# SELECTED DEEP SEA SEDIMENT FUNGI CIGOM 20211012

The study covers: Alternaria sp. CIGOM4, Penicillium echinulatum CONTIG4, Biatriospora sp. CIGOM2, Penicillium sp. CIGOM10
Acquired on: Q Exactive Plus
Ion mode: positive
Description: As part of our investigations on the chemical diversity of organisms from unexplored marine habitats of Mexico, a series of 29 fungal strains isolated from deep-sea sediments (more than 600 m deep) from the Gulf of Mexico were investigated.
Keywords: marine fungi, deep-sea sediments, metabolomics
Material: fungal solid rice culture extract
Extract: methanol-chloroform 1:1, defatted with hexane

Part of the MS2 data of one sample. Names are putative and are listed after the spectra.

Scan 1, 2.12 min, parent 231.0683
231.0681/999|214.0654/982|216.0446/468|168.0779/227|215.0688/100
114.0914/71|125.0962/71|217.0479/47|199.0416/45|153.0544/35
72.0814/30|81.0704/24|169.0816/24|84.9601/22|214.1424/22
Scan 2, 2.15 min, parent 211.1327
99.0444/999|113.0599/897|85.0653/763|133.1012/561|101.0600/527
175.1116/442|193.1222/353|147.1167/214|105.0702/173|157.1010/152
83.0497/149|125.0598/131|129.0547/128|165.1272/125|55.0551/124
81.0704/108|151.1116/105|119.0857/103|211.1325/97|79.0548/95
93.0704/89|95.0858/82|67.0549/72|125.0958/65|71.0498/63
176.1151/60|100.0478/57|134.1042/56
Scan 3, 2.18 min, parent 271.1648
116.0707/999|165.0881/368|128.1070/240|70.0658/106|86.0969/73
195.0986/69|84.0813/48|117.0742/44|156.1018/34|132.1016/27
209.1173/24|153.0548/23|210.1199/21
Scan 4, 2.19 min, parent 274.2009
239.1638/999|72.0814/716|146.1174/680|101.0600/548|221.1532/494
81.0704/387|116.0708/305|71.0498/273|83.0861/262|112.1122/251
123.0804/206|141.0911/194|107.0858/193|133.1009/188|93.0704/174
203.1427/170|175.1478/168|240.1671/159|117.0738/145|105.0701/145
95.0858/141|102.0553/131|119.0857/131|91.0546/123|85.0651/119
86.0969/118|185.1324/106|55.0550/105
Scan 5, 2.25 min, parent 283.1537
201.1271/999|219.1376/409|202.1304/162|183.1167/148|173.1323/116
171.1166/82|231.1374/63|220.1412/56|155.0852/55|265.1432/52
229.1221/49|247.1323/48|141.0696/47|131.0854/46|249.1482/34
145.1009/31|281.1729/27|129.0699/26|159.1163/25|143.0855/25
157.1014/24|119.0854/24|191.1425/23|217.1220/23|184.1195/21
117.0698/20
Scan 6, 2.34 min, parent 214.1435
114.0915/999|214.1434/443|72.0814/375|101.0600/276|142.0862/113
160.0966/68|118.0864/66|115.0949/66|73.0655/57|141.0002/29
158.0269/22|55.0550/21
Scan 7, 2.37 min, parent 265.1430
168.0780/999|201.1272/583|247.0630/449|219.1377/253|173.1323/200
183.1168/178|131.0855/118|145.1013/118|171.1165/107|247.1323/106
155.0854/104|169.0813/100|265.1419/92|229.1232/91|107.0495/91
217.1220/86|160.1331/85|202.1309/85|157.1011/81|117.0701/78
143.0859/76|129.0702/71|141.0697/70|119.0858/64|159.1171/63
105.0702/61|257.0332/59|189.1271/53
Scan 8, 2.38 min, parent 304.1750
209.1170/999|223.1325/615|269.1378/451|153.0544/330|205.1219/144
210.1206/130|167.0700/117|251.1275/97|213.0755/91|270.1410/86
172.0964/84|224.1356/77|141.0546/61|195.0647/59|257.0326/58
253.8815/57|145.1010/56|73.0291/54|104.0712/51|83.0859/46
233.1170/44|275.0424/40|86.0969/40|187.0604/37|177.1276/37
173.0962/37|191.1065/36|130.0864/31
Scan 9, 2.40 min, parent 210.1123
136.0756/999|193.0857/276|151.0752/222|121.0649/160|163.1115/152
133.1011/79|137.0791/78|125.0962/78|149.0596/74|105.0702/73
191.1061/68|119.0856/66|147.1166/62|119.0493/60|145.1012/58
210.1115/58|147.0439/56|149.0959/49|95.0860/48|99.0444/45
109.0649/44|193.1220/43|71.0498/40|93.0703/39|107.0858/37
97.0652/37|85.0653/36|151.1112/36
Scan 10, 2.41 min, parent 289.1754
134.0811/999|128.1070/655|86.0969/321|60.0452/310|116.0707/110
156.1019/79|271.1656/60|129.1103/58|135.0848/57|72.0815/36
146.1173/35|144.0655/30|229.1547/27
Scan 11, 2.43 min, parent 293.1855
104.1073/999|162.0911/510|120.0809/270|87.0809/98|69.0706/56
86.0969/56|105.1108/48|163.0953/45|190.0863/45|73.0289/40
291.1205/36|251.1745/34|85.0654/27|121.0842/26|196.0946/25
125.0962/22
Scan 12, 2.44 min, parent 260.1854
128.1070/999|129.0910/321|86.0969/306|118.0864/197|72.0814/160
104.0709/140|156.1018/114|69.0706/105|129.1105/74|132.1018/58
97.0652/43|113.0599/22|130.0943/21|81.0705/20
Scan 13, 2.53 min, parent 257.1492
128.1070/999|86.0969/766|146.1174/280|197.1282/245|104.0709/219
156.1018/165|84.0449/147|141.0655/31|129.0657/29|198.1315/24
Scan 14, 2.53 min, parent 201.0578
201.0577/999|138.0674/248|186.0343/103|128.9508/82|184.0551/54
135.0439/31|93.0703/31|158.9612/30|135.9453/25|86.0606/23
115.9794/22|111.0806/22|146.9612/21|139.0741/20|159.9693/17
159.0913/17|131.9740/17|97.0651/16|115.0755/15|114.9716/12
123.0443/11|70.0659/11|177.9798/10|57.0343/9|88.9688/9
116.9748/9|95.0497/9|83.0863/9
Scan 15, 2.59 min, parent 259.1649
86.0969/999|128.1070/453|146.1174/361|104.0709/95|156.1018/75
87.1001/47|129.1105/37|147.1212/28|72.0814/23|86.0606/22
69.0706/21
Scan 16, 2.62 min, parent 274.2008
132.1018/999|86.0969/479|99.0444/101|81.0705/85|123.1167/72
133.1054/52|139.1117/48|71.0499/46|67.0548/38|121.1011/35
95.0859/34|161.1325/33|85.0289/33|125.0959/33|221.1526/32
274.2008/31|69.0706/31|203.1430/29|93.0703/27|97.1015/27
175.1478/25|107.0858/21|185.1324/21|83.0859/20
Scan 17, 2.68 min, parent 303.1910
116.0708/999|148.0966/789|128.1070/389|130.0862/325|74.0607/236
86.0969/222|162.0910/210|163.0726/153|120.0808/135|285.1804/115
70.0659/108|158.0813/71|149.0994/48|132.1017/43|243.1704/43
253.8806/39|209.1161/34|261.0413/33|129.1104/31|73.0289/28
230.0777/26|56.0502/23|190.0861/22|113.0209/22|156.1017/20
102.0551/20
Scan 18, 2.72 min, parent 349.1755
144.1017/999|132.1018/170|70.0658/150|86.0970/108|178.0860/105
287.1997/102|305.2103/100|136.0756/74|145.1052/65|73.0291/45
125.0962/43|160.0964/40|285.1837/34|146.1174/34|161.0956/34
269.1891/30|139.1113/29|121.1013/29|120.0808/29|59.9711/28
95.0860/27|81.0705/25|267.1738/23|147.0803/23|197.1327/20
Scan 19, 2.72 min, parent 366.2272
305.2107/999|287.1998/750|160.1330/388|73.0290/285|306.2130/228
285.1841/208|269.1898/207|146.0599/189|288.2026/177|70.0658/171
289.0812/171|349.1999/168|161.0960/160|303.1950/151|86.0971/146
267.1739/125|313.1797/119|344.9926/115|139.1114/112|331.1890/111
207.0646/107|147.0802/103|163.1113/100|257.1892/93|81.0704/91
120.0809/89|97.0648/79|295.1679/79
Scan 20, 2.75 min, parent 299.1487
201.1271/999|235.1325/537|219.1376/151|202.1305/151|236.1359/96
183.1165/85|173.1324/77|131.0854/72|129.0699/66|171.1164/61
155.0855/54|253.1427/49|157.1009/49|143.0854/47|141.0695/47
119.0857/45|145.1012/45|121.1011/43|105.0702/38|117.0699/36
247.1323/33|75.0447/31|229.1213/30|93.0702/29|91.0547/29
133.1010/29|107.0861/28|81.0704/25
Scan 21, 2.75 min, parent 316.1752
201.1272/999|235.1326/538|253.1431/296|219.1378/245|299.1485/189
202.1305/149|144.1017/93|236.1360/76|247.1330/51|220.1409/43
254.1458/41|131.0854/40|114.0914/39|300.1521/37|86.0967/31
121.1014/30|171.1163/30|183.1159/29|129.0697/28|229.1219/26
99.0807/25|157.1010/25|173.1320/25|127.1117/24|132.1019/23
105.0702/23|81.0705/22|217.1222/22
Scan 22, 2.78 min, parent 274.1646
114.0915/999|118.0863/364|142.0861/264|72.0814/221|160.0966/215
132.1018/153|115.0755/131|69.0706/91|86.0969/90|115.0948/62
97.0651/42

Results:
1 (231.0683): C10H15O4S+; most likely C10H14O4S as [M+H]+. No structure assigned. Estimated probability 0.95.
Structure candidates for C10H14O4S [M+H]+, most likely first: 1,2,3-trimethoxy-5-methylsulfinylbenzene, COc1cc(S(C)=O)cc(OC)c1OC: 0.14; COc1cc(OC)c([S+](C)[O-])cc1OC (in silico): 0.09; COc1cc([S+](C)[O-])c(C)c(O)c1OC (in silico): 0.03; not listed: 0.74
Annotated peaks: 125.0962 C8H13O+; 168.0779 C9H12O3+•; 214.0654 C10H14O3S+•; 216.0446 C9H12O4S+•; 231.0681 precursor
2 (211.1327): The ion is C12H19O3+.
Annotated peaks: 55.0551 C4H7+; 67.0549 C5H7+; 71.0498 C4H7O+; 79.0548 C6H7+; 81.0704 C6H9+; 83.0497 C5H7O+; 85.0653 C5H9O+; 93.0704 C7H9+; 95.0858 C7H11+; 99.0444 C5H7O2+; 101.0600 C5H9O2+; 105.0702 C8H9+; 113.0599 C6H9O2+ loss of C6H10O; 119.0857 C9H11+ loss of C3H8O3; 125.0598 C7H9O2+ loss of C5H10O; 125.0958 C8H13O+ loss of C4H6O2; 129.0547 C6H9O3+ loss of C6H10; 133.1012 C10H13+ loss of C2H6O3; 147.1167 C11H15+ loss of CH2O2 + H2O; 151.1116 C10H15O+ loss of C2H4O2; 157.1010 C12H13+ loss of 3 H2O; 165.1272 C11H17O+ loss of CH2O2; 175.1116 C12H15O+ loss of 2 H2O; 193.1222 C12H17O2+ loss of H2O; 211.1325 precursor
3 (271.1648): C13H23N2O4+; most likely C13H22N2O4 as [M+H]+. No structure assigned. Estimated probability 0.95.
Structure candidates for C13H22N2O4 [M+H]+, most likely first: CC(=O)NC(CC(C)C)C(=O)N1CCCC1C(=O)O: 0.10; CCC(C)C(NC(C)=O)C(=O)N1CCCC1C(=O)O (in silico): 0.07; not listed: 0.83
Annotated peaks: 70.0658 C4H8N+; 84.0813 C5H10N+; 86.0969 C5H12N+; 116.0707 C5H10NO2+; 128.1070 C7H14NO+; 165.0881 C5H13N2O4+
4 (274.2009): The ion is C14H28NO4+. Estimated probability 0.92.
Annotated peaks: 55.0550 C4H7+; 71.0498 C4H7O+; 81.0704 C6H9+; 83.0861 C6H11+; 85.0651 C5H9O+; 91.0546 C7H7+; 93.0704 C7H9+; 95.0858 C7H11+; 101.0600 C5H9O2+; 105.0701 C8H9+; 107.0858 C8H11+; 119.0857 C9H11+; 123.0804 C8H11O+; 133.1009 C10H13+; 141.0911 C8H13O2+; 175.1478 C13H19+ loss of CH9NO4; 185.1324 C14H17+ loss of H11NO4; 203.1427 C14H19O+ loss of H9NO3; 221.1532 C14H21O2+ loss of 2 H2O + NH3; 239.1638 C14H23O3+ loss of H2O + NH3
5 (283.1537): C15H23O5+; most likely C15H22O5 as [M+H]+. No structure assigned.
Structure candidates for C15H22O5 [M+H]+, most likely first: CC(C)(O)C1=CCC23COC(C2)C(O)(C(=O)O)CCC13: 0.15; not listed: 0.85
Annotated peaks: 131.0854 C10H11+; 141.0696 C11H9+; 155.0852 C12H11+; 171.1166 C13H15+; 173.1323 C13H17+; 183.1167 C14H15+; 201.1271 C14H17O+ loss of CH6O4; 219.1376 C14H19O2+ loss of CH2O2 + H2O; 229.1221 C15H17O2+ loss of 3 H2O; 247.1323 C15H19O3+ loss of 2 H2O; 265.1432 C15H21O4+ loss of H2O
6 (214.1435): The ion is C11H20NO3+.
Annotated peaks: 72.0814 C4H10N+; 73.0655 C4H9O+; 101.0600 C5H9O2+; 114.0915 C6H12NO+; 118.0864 C5H12NO2+ loss of C6H8O; 142.0862 C7H12NO2+ loss of C4H8O; 160.0966 C7H14NO3+ loss of C4H6; 214.1434 precursor
7 (265.1430): C15H21O4+; most likely C15H20O4 as [M+H]+. No structure assigned.
Annotated peaks: 105.0702 C8H9+; 107.0495 C7H7O+; 117.0701 C9H9+; 119.0858 C9H11+; 129.0702 C10H9+; 131.0855 C10H11+; 141.0697 C11H9+; 143.0859 C11H11+; 145.1013 C11H13+; 155.0854 C12H11+; 157.1011 C12H13+; 159.1171 C12H15+; 168.0780 C9H12O3+•; 171.1165 C13H15+ loss of C2H6O4; 173.1323 C13H17+ loss of C2H4O4; 183.1168 C14H15+ loss of CH6O4; 189.1271 C13H17O+ loss of C2H4O3; 201.1272 C14H17O+ loss of CH2O2 + H2O; 217.1220 C14H17O2+ loss of CH4O2; 219.1377 C14H19O2+ loss of CH2O2; 229.1232 C15H17O2+ loss of 2 H2O; 247.1323 C15H19O3+ loss of H2O; 265.1419 precursor
8 (304.1750): C14H26NO6+; most likely C14H22O6 as [M+NH4]+. No structure assigned. Estimated probability 0.98.
Annotated peaks: 73.0291 C3H5O2+; 83.0859 C6H11+; 141.0546 C7H9O3+; 145.1010 C11H13+; 153.0544 C8H9O3+; 167.0700 C9H11O3+; 172.0964 C8H14NO3+; 205.1219 C13H17O2+ loss of CH9NO4; 209.1170 C12H17O3+ loss of C2H9NO3; 223.1325 C13H19O3+ loss of CH7NO3; 233.1170 C14H17O3+ loss of H9NO3; 251.1275 C14H19O4+ loss of 2 H2O + NH3; 269.1378 C14H21O5+ loss of H2O + NH3
9 (210.1123): The ion is C11H16NO3+. Estimated probability 1.00.
Annotated peaks: 71.0498 C4H7O+; 95.0860 C7H11+; 99.0444 C5H7O2+; 105.0702 C8H9+; 109.0649 C7H9O+; 119.0493 C8H7O+ loss of C3H9NO2; 119.0856 C9H11+ loss of C2H5NO3; 121.0649 C8H9O+ loss of C3H7NO2; 125.0962 C8H13O+ loss of C3H3NO2; 133.1011 C10H13+ loss of CH3NO3; 136.0756 C8H10NO+ loss of C3H6O2; 147.0439 C9H7O2+ loss of C2H9NO; 149.0596 C9H9O2+ loss of C2H7NO; 149.0959 C10H13O+ loss of CH3NO2; 151.0752 C9H11O2+ loss of C2H5NO; 193.0857 C11H13O3+ loss of NH3; 210.1115 precursor
10 (289.1754): C13H25N2O5+; most likely C13H24N2O5 as [M+H]+. No structure assigned. Estimated probability 0.98.
Annotated peaks: 60.0452 C2H6NO+; 86.0969 C5H12N+; 116.0707 C5H10NO2+; 128.1070 C7H14NO+; 134.0811 C5H12NO3+; 156.1019 C8H14NO2+; 271.1656 C13H23N2O4+ loss of H2O
11 (293.1855): C16H25N2O3+; most likely C16H24N2O3 as [M+H]+. No structure assigned. Estimated probability 0.99.
Structure candidates for C16H24N2O3 [M+H]+, most likely first: CC(=O)NC(Cc1ccccc1)C(=O)NCCCCCO (in silico): 0.16; not listed: 0.84
Annotated peaks: 69.0706 C5H9+; 86.0969 C5H12N+; 87.0809 C5H11O+; 104.1073 C5H14NO+; 120.0809 C8H10N+; 162.0911 C10H12NO+; 190.0863 C11H12NO2+
12 (260.1854): The ion is C13H26NO4+.
Annotated peaks: 69.0706 C5H9+; 72.0814 C4H10N+; 86.0969 C5H12N+; 97.0652 C6H9O+; 104.0709 C4H10NO2+; 118.0864 C5H12NO2+; 128.1070 C7H14NO+; 129.0910 C7H13O2+; 132.1018 C6H14NO2+; 156.1018 C8H14NO2+
13 (257.1492): The ion is C12H21N2O4+. Estimated probability 0.98.
Annotated peaks: 84.0449 C4H6NO+; 86.0969 C5H12N+; 104.0709 C4H10NO2+; 128.1070 C7H14NO+; 146.1174 C7H16NO2+; 156.1018 C8H14NO2+; 197.1282 C10H17N2O2+ loss of C2H4O2
14 (201.0578): C9H13O3S+; most likely C9H12O3S as [M+H]+. No structure assigned. Estimated probability 0.91.
Structure candidates for C9H12O3S [M+H]+, most likely first: 1,2-dimethoxy-4-methylsulfinylbenzene, COc1ccc(S(C)=O)cc1OC: 0.28; not listed: 0.72
Annotated peaks: 93.0703 C7H9+; 97.0651 C6H9O+; 111.0806 C7H11O+ loss of C2H2O2S; 115.0755 C6H11O2+ loss of C3H2OS; 123.0443 C7H7O2+ loss of C2H6OS; 135.0439 C8H7O2+ loss of CH6OS; 138.0674 C8H10O2+•; 184.0551 C9H12O2S+•; 186.0343 C8H10O3S+•; 201.0577 precursor
15 (259.1649): C12H23N2O4+; most likely C12H22N2O4 as [M+H]+. No structure assigned. Likely class: Carboxylic acids and derivatives.
Annotated peaks: 86.0969 C5H12N+; 104.0709 C4H10NO2+; 128.1070 C7H14NO+; 146.1174 C7H16NO2+; 156.1018 C8H14NO2+
16 (274.2008): Level 3: related to the [M+H]+ ion of Leu-C9:0, CCCCCCCCC(=O)NC(CC(C)C)C(=O)O, with +O -CH2 (+1.9793 Da). Ion C14H28NO4+, neutral C14H27NO4. The scaffold is a hypothesis.
Annotated peaks: 81.0705 C6H9+; 83.0859 C6H11+; 86.0969 C5H12N+; 93.0703 C7H9+; 95.0859 C7H11+; 97.1015 C7H13+; 99.0444 C5H7O2+; 107.0858 C8H11+; 123.1167 C9H15+; 125.0959 C8H13O+; 132.1018 C6H14NO2+; 139.1117 C9H15O+; 161.1325 C12H17+; 274.2008 precursor
17 (303.1910): The ion is C14H27N2O5+. Likely class: Carboxylic acids and derivatives.
Annotated peaks: 70.0659 C4H8N+; 74.0607 C3H8NO+; 86.0969 C5H12N+; 116.0708 C5H10NO2+; 120.0808 C8H10N+; 128.1070 C7H14NO+; 130.0862 C6H12NO2+; 132.1017 C6H14NO2+; 148.0966 C6H14NO3+; 158.0813 C7H12NO3+; 162.0910 C10H12NO+; 243.1704 C12H23N2O3+ loss of C2H4O2; 285.1804 C14H25N2O4+ loss of H2O
18 (349.1755): C18H25N2O5+; most likely C18H24N2O5 as [M+H]+. No structure assigned. Estimated probability 0.95.
Structure candidates for C18H24N2O5 [M+H]+, most likely first: CCOC(=O)C1CCCN1C(=O)C(Cc1ccc(O)cc1)NC(C)=O (in silico): 0.20; not listed: 0.80
Annotated peaks: 70.0658 C4H8N+; 73.0291 C3H5O2+; 86.0970 C5H12N+; 125.0962 C8H13O+; 132.1018 C6H14NO2+; 136.0756 C8H10NO+; 144.1017 C7H14NO2+; 178.0860 C10H12NO2+
19 (366.2272): The ion is C20H32NO5+. Estimated probability 1.00.
Annotated peaks: 73.0290 C3H5O2+; 81.0704 C6H9+; 97.0648 C6H9O+; 139.1114 C9H15O+; 147.0802 C10H11O+; 160.1330 C8H18NO2+; 161.0960 C11H13O+; 163.1113 C11H15O+; 207.0646 C11H11O4+; 267.1739 C19H23O+ loss of CH9NO4; 269.1898 C19H25O+ loss of CH7NO4; 303.1950 C19H27O3+ loss of CH5NO2; 305.2107 C19H29O3+ loss of CH3NO2; 313.1797 C20H25O3+ loss of 2 H2O + NH3
20 (299.1487): C15H23O6+; most likely C15H22O6 as [M+H]+. No structure assigned. Estimated probability 0.93.
Annotated peaks: 119.0857 C9H11+; 129.0699 C10H9+; 131.0854 C10H11+; 141.0695 C11H9+; 143.0854 C11H11+; 145.1012 C11H13+; 155.0855 C12H11+; 157.1009 C12H13+; 171.1164 C13H15+; 173.1324 C13H17+; 183.1165 C14H15+; 201.1271 C14H17O+ loss of CH6O5; 219.1376 C14H19O2+ loss of CH4O4; 235.1325 C14H19O3+ loss of CH2O2 + H2O
21 (316.1752): The ion is C15H26NO6+.
Annotated peaks: 131.0854 C10H11+; 201.1272 C14H17O+; 219.1378 C14H19O2+ loss of CH7NO4; 235.1326 C14H19O3+ loss of CH7NO3; 253.1431 C14H21O4+ loss of CH5NO2; 299.1485 C15H23O6+ loss of NH3
22 (274.1646): C13H24NO5+; most likely C13H23NO5 as [M+H]+. No structure assigned. Likely class: Carboxylic acids and derivatives. Estimated probability 0.99.
Annotated peaks: 69.0706 C5H9+; 72.0814 C4H10N+; 86.0969 C5H12N+; 97.0651 C6H9O+; 114.0915 C6H12NO+; 115.0755 C6H11O2+; 118.0863 C5H12NO2+; 132.1018 C6H14NO2+; 142.0861 C7H12NO2+; 160.0966 C7H14NO3+
